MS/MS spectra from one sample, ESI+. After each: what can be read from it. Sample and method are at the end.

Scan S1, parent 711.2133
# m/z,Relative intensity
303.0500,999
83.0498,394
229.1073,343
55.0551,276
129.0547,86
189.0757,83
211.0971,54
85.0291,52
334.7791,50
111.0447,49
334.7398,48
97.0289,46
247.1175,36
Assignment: The ion is C32H39O18+. Eluted at 280 s.
Annotated peaks: 303.0500 = C15H11O7+; 229.1073 = C11H17O5+; 211.0971 = C11H15O4+; 189.0757 = C8H13O5+; 129.0547 = C6H9O3+; 111.0447 = C6H7O2+; 97.0289 = C5H5O2+; 85.0291 = C4H5O2+; 83.0498 = C5H7O+; 55.0551 = C4H7+

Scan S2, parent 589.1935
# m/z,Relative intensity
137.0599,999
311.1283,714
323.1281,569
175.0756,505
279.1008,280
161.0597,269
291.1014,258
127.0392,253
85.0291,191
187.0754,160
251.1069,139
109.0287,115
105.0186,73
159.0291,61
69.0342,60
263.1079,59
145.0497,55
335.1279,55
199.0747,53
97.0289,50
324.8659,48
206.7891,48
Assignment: The ion is C29H33O13+. Eluted at 281 s.
Annotated peaks: 335.1279 = C21H19O4+; 323.1281 = C20H19O4+; 311.1283 = C19H19O4+; 291.1014 = C19H15O3+; 279.1008 = C18H15O3+; 263.1079 = C18H15O2+; 251.1069 = C17H15O2+; 199.0747 = C13H11O2+; 187.0754 = C12H11O2+; 175.0756 = C11H11O2+; 161.0597 = C10H9O2+; 159.0291 = C6H7O5+; 145.0497 = C6H9O4+; 137.0599 = C8H9O2+; 127.0392 = C6H7O3+; 109.0287 = C6H5O2+; 105.0186 = C3H5O4+; 97.0289 = C5H5O2+; 85.0291 = C4H5O2+; 69.0342 = C4H5O+

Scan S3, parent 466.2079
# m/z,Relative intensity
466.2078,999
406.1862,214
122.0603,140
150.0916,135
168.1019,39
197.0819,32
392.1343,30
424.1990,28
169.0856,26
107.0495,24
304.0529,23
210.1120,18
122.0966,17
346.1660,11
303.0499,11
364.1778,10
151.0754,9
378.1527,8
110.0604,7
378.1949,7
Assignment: C23H32NO9+; most likely C23H31NO9 as [M+H]+. No structure assigned. Eluted at 281 s.
Ranked candidates: CC=C1C(=O)OC2CCN(C)CC=C(COC(=O)C(C)(OC(C)=O)C(C)C1OC(C)=O)C2=O as [M+H]+ (16%); CC(=O)OC(C)C1(O)CC(C)C(C)(OC(C)=O)C(=O)OCC2=CCN(C)CCC(OC1=O)C2=O as [M+H-H2O]+ (3%); other (81%)
Annotated peaks: 466.2078 = precursor; 424.1990 = C21H30NO8+; 406.1862 = C21H28NO7+; 392.1343 = C19H22NO8+; 346.1660 = C19H24NO5+; 210.1120 = C11H16NO3+; 197.0819 = C10H13O4+; 169.0856 = C9H13O3+; 168.1019 = C9H14NO2+; 151.0754 = C9H11O2+; 150.0916 = C9H12NO+; 122.0966 = C8H12N+; 122.0603 = C7H8NO+; 107.0495 = C7H7O+

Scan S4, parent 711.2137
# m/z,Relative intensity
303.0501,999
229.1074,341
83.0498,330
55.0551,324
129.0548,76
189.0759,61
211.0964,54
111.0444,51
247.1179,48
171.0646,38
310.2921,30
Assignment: The ion is C32H39O18+. Class: Flavonoids. Eluted at 281 s.
Annotated peaks: 303.0501 = C15H11O7+; 247.1179 = C11H19O6+; 229.1074 = C11H17O5+; 211.0964 = C11H15O4+; 189.0759 = C8H13O5+; 129.0548 = C6H9O3+; 111.0444 = C6H7O2+; 83.0498 = C5H7O+; 55.0551 = C4H7+

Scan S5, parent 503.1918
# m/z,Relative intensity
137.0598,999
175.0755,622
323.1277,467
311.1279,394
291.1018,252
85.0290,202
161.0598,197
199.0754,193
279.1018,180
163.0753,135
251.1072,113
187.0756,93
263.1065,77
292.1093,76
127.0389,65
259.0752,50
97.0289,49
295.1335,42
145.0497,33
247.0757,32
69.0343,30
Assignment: The ion is C26H31O10+. Eluted at 282 s.
Annotated peaks: 323.1277 = C20H19O4+; 311.1279 = C19H19O4+; 295.1335 = C19H19O3+; 291.1018 = C19H15O3+; 279.1018 = C18H15O3+; 263.1065 = C18H15O2+; 259.0752 = C18H11O2+; 251.1072 = C17H15O2+; 199.0754 = C13H11O2+; 187.0756 = C12H11O2+; 175.0755 = C11H11O2+; 163.0753 = C10H11O2+; 161.0598 = C10H9O2+; 137.0598 = C8H9O2+; 127.0389 = C6H7O3+; 97.0289 = C5H5O2+; 85.0290 = C4H5O2+

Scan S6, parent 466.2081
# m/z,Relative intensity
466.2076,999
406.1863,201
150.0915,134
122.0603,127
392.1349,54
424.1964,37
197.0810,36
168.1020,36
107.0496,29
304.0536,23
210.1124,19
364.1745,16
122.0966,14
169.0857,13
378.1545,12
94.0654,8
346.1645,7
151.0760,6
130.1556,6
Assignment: C23H32NO9+; most likely C23H31NO9 as [M+H]+. No structure assigned. Class: Carboxylic acids and derivatives. Eluted at 282 s.
Ranked candidates: CC=C1C(=O)OC2CCN(C)CC=C(COC(=O)C(C)(OC(C)=O)C(C)C1OC(C)=O)C2=O as [M+H]+ (16%); CC(=O)OC(C)C1(O)CC(C)C(C)(OC(C)=O)C(=O)OCC2=CCN(C)CCC(OC1=O)C2=O as [M+H-H2O]+ (3%); other (81%)
Annotated peaks: 466.2076 = precursor; 424.1964 = C21H30NO8+; 406.1863 = C21H28NO7+; 392.1349 = C19H22NO8+; 378.1545 = C19H24NO7+; 364.1745 = C19H26NO6+; 210.1124 = C11H16NO3+; 197.0810 = C10H13O4+; 169.0857 = C9H13O3+; 168.1020 = C9H14NO2+; 150.0915 = C9H12NO+; 122.0966 = C8H12N+; 122.0603 = C7H8NO+; 107.0496 = C7H7O+; 94.0654 = C6H8N+

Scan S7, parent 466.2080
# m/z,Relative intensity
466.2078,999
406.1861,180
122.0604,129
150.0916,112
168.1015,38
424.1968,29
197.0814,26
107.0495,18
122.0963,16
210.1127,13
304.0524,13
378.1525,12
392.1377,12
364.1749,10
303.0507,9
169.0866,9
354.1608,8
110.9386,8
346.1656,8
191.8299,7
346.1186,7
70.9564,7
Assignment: C23H32NO9+; most likely C23H31NO9 as [M+H]+. No structure assigned. Eluted at 283 s.
Ranked candidates: CC=C1C(=O)OC2CCN(C)CC=C(COC(=O)C(C)(OC(C)=O)C(C)C1OC(C)=O)C2=O as [M+H]+ (16%); CC(=O)OC(C)C1(O)CC(C)C(C)(OC(C)=O)C(=O)OCC2=CCN(C)CCC(OC1=O)C2=O as [M+H-H2O]+ (3%); other (81%)
Annotated peaks: 466.2078 = precursor; 424.1968 = C21H30NO8+; 406.1861 = C21H28NO7+; 364.1749 = C19H26NO6+; 346.1656 = C19H24NO5+; 210.1127 = C11H16NO3+; 197.0814 = C10H13O4+; 169.0866 = C9H13O3+; 168.1015 = C9H14NO2+; 150.0916 = C9H12NO+; 122.0963 = C8H12N+; 122.0604 = C7H8NO+; 107.0495 = C7H7O+

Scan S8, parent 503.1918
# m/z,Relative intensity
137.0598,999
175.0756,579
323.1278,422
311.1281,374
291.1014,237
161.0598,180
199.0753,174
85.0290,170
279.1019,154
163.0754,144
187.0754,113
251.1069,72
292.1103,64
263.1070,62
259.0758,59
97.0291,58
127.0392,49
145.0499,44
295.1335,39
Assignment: The ion is C26H31O10+. Eluted at 284 s.
Annotated peaks: 323.1278 = C20H19O4+; 311.1281 = C19H19O4+; 291.1014 = C19H15O3+; 279.1019 = C18H15O3+; 263.1070 = C18H15O2+; 259.0758 = C18H11O2+; 251.1069 = C17H15O2+; 199.0753 = C13H11O2+; 187.0754 = C12H11O2+; 175.0756 = C11H11O2+; 163.0754 = C10H11O2+; 161.0598 = C10H9O2+; 145.0499 = C6H9O4+; 137.0598 = C8H9O2+; 127.0392 = C6H7O3+; 97.0291 = C5H5O2+; 85.0290 = C4H5O2+

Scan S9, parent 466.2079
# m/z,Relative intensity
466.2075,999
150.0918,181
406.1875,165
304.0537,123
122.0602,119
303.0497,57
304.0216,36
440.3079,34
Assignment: C23H32NO9+; most likely C23H31NO9 as [M+H]+. No structure assigned. Eluted at 284 s.
Ranked candidates: CC=C1C(=O)OC2CCN(C)CC=C(COC(=O)C(C)(OC(C)=O)C(C)C1OC(C)=O)C2=O as [M+H]+ (15%); CC(=O)OC(C)C1(O)CC(C)C(C)(OC(C)=O)C(=O)OCC2=CCN(C)CCC(OC1=O)C2=O as [M+H-H2O]+ (3%); other (82%)
Annotated peaks: 466.2075 = precursor; 406.1875 = C21H28NO7+; 150.0918 = C9H12NO+; 122.0602 = C7H8NO+

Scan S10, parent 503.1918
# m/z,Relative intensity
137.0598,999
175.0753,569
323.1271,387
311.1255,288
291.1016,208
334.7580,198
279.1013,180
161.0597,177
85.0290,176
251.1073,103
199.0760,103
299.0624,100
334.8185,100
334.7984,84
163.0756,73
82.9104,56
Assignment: The ion is C26H31O10+. Eluted at 285 s.
Annotated peaks: 323.1271 = C20H19O4+; 291.1016 = C19H15O3+; 279.1013 = C18H15O3+; 251.1073 = C17H15O2+; 199.0760 = C13H11O2+; 175.0753 = C11H11O2+; 163.0756 = C10H11O2+; 161.0597 = C10H9O2+; 137.0598 = C8H9O2+; 85.0290 = C4H5O2+

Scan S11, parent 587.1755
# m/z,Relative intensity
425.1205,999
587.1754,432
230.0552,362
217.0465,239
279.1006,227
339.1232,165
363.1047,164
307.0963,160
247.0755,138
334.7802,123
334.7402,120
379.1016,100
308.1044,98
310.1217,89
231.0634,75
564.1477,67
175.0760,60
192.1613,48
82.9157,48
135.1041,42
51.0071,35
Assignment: C27H32NaO13+; most likely C27H32O13 as [M+Na]+. No structure assigned. Eluted at 286 s.
Annotated peaks: 587.1754 = precursor; 425.1205 = C21H22NaO8+; 363.1047 = C16H20NaO8+; 339.1232 = C20H19O5+; 307.0963 = C19H15O4+; 247.0755 = C17H11O2+; 231.0634 = C11H12NaO4+; 230.0552 = C11H11NaO4+•; 217.0465 = C10H10NaO4+; 175.0760 = C11H11O2+

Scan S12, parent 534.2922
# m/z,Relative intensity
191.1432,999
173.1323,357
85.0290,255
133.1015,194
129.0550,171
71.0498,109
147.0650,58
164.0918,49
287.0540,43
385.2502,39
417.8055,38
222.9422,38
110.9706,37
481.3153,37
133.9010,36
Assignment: C25H44NO11+; most likely C25H40O11 as [M+NH4]+. No structure assigned. Eluted at 286 s.
Annotated peaks: 287.0540 = C15H11O6+; 191.1432 = C13H19O+; 173.1323 = C13H17+; 164.0918 = C6H14NO4+; 147.0650 = C6H11O4+; 133.1015 = C10H13+; 129.0550 = C6H9O3+; 85.0290 = C4H5O2+; 71.0498 = C4H7O+

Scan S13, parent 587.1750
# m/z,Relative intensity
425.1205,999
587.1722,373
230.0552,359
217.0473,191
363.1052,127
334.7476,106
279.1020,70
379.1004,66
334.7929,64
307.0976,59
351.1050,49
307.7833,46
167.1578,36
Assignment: C27H32NaO13+; most likely C27H32O13 as [M+Na]+. No structure assigned. Eluted at 287 s.
Annotated peaks: 587.1722 = precursor; 425.1205 = C21H22NaO8+; 379.1004 = C16H20NaO9+; 363.1052 = C16H20NaO8+; 351.1050 = C15H20NaO8+; 307.0976 = C19H15O4+; 279.1020 = C18H15O3+; 230.0552 = C11H11NaO4+•; 217.0473 = C10H10NaO4+

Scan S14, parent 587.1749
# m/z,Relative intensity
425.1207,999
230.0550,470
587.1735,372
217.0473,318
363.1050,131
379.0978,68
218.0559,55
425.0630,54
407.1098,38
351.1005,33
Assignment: C27H32NaO13+; most likely C27H32O13 as [M+Na]+. No structure assigned. Eluted at 287 s.
Annotated peaks: 587.1735 = precursor; 425.1207 = C21H22NaO8+; 363.1050 = C16H20NaO8+; 230.0550 = C11H11NaO4+•; 217.0473 = C10H10NaO4+

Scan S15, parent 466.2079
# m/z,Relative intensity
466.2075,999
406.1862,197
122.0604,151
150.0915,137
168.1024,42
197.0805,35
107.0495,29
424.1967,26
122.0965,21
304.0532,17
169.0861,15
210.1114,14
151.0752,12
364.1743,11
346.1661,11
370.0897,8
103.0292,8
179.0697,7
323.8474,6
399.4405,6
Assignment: C23H32NO9+; most likely C23H31NO9 as [M+H]+. No structure assigned. Class: Carboxylic acids and derivatives. Eluted at 288 s.
Ranked candidates: CC=C1C(=O)OC2CCN(C)CC=C(COC(=O)C(C)(OC(C)=O)C(C)C1OC(C)=O)C2=O as [M+H]+ (16%); CC(=O)OC(C)C1(O)CC(C)C(C)(OC(C)=O)C(=O)OCC2=CCN(C)CCC(OC1=O)C2=O as [M+H-H2O]+ (3%); other (81%)
Annotated peaks: 466.2075 = precursor; 424.1967 = C21H30NO8+; 406.1862 = C21H28NO7+; 364.1743 = C19H26NO6+; 346.1661 = C19H24NO5+; 197.0805 = C10H13O4+; 169.0861 = C9H13O3+; 168.1024 = C9H14NO2+; 151.0752 = C9H11O2+; 150.0915 = C9H12NO+; 122.0965 = C8H12N+; 122.0604 = C7H8NO+; 107.0495 = C7H7O+

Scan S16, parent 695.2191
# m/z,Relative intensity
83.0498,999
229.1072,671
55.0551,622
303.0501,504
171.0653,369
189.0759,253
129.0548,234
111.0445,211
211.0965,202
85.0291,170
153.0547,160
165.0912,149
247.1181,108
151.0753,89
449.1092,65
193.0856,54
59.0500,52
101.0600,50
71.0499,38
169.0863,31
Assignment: C32H39O17+; most likely C32H38O17 as [M+H]+. No structure assigned. Class: Flavonoids. Eluted at 288 s.
Annotated peaks: 449.1092 = C21H21O11+; 303.0501 = C15H11O7+; 247.1181 = C11H19O6+; 229.1072 = C11H17O5+; 211.0965 = C11H15O4+; 193.0856 = C11H13O3+; 189.0759 = C8H13O5+; 171.0653 = C8H11O4+; 165.0912 = C10H13O2+; 153.0547 = C8H9O3+; 151.0753 = C9H11O2+; 129.0548 = C6H9O3+; 111.0445 = C6H7O2+; 101.0600 = C5H9O2+; 85.0291 = C4H5O2+; 83.0498 = C5H7O+; 59.0500 = C3H7O+; 55.0551 = C4H7+

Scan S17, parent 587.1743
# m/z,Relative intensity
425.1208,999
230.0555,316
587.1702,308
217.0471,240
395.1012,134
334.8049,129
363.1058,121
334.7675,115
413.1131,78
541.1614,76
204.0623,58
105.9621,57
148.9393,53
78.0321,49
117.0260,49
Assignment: C27H32NaO13+; most likely C27H32O13 as [M+Na]+. No structure assigned. Eluted at 288 s.
Annotated peaks: 587.1702 = precursor; 425.1208 = C21H22NaO8+; 363.1058 = C16H20NaO8+; 230.0555 = C11H11NaO4+•; 217.0471 = C10H10NaO4+

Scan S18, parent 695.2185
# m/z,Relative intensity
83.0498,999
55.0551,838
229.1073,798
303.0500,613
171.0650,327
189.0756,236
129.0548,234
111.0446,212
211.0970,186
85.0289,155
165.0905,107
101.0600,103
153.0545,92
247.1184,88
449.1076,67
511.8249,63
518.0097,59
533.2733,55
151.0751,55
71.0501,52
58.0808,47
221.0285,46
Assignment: C32H39O17+; most likely C32H38O17 as [M+H]+. No structure assigned. Class: Flavonoids. Eluted at 289 s.
Annotated peaks: 449.1076 = C21H21O11+; 303.0500 = C15H11O7+; 247.1184 = C11H19O6+; 229.1073 = C11H17O5+; 221.0285 = C7H9O8+; 211.0970 = C11H15O4+; 189.0756 = C8H13O5+; 171.0650 = C8H11O4+; 165.0905 = C10H13O2+; 153.0545 = C8H9O3+; 151.0751 = C9H11O2+; 129.0548 = C6H9O3+; 111.0446 = C6H7O2+; 101.0600 = C5H9O2+; 85.0289 = C4H5O2+; 83.0498 = C5H7O+; 71.0501 = C4H7O+; 55.0551 = C4H7+

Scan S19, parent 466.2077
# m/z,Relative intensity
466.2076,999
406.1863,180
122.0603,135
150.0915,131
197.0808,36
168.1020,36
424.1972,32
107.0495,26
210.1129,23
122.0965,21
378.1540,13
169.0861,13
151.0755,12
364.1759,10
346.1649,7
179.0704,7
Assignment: C23H32NO9+; most likely C23H31NO9 as [M+H]+. No structure assigned. Class: Carboxylic acids and derivatives. Eluted at 290 s.
Ranked candidates: CC=C1C(=O)OC2CCN(C)CC=C(COC(=O)C(C)(OC(C)=O)C(C)C1OC(C)=O)C2=O as [M+H]+ (16%); CC(=O)OC(C)C1(O)CC(C)C(C)(OC(C)=O)C(=O)OCC2=CCN(C)CCC(OC1=O)C2=O as [M+H-H2O]+ (3%); other (81%)
Annotated peaks: 466.2076 = precursor; 424.1972 = C21H30NO8+; 406.1863 = C21H28NO7+; 378.1540 = C19H24NO7+; 364.1759 = C19H26NO6+; 346.1649 = C19H24NO5+; 210.1129 = C11H16NO3+; 197.0808 = C10H13O4+; 169.0861 = C9H13O3+; 168.1020 = C9H14NO2+; 151.0755 = C9H11O2+; 150.0915 = C9H12NO+; 122.0965 = C8H12N+; 122.0603 = C7H8NO+; 107.0495 = C7H7O+

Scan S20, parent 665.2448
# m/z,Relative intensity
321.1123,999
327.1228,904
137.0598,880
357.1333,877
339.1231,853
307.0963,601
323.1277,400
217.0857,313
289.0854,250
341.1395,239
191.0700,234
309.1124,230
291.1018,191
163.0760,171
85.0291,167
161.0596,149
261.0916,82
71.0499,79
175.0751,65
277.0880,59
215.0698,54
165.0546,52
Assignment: The ion is C32H41O15+. Eluted at 292 s.
Annotated peaks: 357.1333 = C20H21O6+; 341.1395 = C20H21O5+; 339.1231 = C20H19O5+; 327.1228 = C19H19O5+; 323.1277 = C20H19O4+; 321.1123 = C20H17O4+; 309.1124 = C19H17O4+; 307.0963 = C19H15O4+; 291.1018 = C19H15O3+; 289.0854 = C19H13O3+; 261.0916 = C18H13O2+; 217.0857 = C13H13O3+; 215.0698 = C13H11O3+; 191.0700 = C11H11O3+; 175.0751 = C11H11O2+; 165.0546 = C9H9O3+; 163.0760 = C10H11O2+; 161.0596 = C10H9O2+; 137.0598 = C8H9O2+; 85.0291 = C4H5O2+; 71.0499 = C4H7O+

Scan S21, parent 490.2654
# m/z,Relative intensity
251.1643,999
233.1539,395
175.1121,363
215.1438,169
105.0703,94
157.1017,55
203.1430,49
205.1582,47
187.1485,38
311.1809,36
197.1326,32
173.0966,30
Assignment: C23H40NO10+; most likely C23H36O10 as [M+NH4]+. No structure assigned. Class: Prenol lipids. Eluted at 292 s.
Annotated peaks: 251.1643 = C15H23O3+; 233.1539 = C15H21O2+; 215.1438 = C15H19O+; 205.1582 = C14H21O+; 203.1430 = C14H19O+; 175.1121 = C12H15O+; 157.1017 = C12H13+; 105.0703 = C8H9+

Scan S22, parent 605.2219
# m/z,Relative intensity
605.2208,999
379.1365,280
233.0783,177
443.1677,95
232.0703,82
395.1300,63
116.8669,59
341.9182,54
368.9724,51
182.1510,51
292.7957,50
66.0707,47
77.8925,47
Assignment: C28H38NaO13+; most likely C28H38O13 as [M+Na]+. No structure assigned. Eluted at 295 s.
Ranked candidates for C28H38O13 [M+Na]+: COc1cc(C=CCO)cc(OC)c1OC(C)C(O)c1cc(OC)c(OC2OC(CO)C(O)C(O)C2O)c(OC)c1 (20%); other (80%)
Annotated peaks: 605.2208 = precursor; 443.1677 = C22H28NaO8+; 395.1300 = C17H24NaO9+; 379.1365 = C17H24NaO8+; 233.0783 = C11H14NaO4+; 232.0703 = C11H13NaO4+•

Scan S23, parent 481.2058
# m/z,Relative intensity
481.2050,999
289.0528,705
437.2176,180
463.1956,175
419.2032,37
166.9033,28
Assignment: C22H34NaO10+; most likely C22H34O10 as [M+Na]+. No structure assigned. Eluted at 297 s.
Ranked candidates for C22H34O10 [M+Na]+: CC1=CC(O)CC(C)(C)C1C=CC(C)OC1OC(COC(=O)CC(=O)O)C(O)C(O)C1O (in silico) (10%); CC1=C(C=CC(C)O)C(C)(C)CC(OC2OC(COC(=O)CC(=O)O)C(O)C(O)C2O)C1 (in silico) (4%); other (86%)
Annotated peaks: 481.2050 = precursor; 463.1956 = C22H32NaO9+; 419.2032 = C21H32NaO7+; 289.0528 = C9H14NaO9+

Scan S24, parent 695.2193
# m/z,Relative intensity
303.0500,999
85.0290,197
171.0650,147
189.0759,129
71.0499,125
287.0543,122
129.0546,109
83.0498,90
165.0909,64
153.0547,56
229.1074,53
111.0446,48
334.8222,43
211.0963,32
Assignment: The ion is C32H39O17+. Class: Flavonoids. Eluted at 299 s.
Annotated peaks: 303.0500 = C15H11O7+; 287.0543 = C15H11O6+; 229.1074 = C11H17O5+; 189.0759 = C8H13O5+; 171.0650 = C8H11O4+; 165.0909 = C10H13O2+; 153.0547 = C8H9O3+; 129.0546 = C6H9O3+; 111.0446 = C6H7O2+; 85.0290 = C4H5O2+; 83.0498 = C5H7O+; 71.0499 = C4H7O+

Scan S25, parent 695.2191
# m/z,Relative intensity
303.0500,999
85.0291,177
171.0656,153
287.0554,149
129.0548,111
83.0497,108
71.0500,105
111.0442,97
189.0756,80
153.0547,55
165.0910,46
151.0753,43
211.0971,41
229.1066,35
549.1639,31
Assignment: C32H39O17+; most likely C32H38O17 as [M+H]+. No structure assigned. Eluted at 300 s.
Annotated peaks: 303.0500 = C15H11O7+; 287.0554 = C15H11O6+; 211.0971 = C11H15O4+; 189.0756 = C8H13O5+; 171.0656 = C8H11O4+; 165.0910 = C10H13O2+; 153.0547 = C8H9O3+; 151.0753 = C9H11O2+; 129.0548 = C6H9O3+; 111.0442 = C6H7O2+; 85.0291 = C4H5O2+; 83.0497 = C5H7O+; 71.0500 = C4H7O+

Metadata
Organism: Arnoglossum plantagineum
Instrument: Orbitrap Fusion
Material: stem
Setting: botanical garden, adult live plants
Dataset: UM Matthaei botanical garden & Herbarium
Tags: Plant peptides
Repository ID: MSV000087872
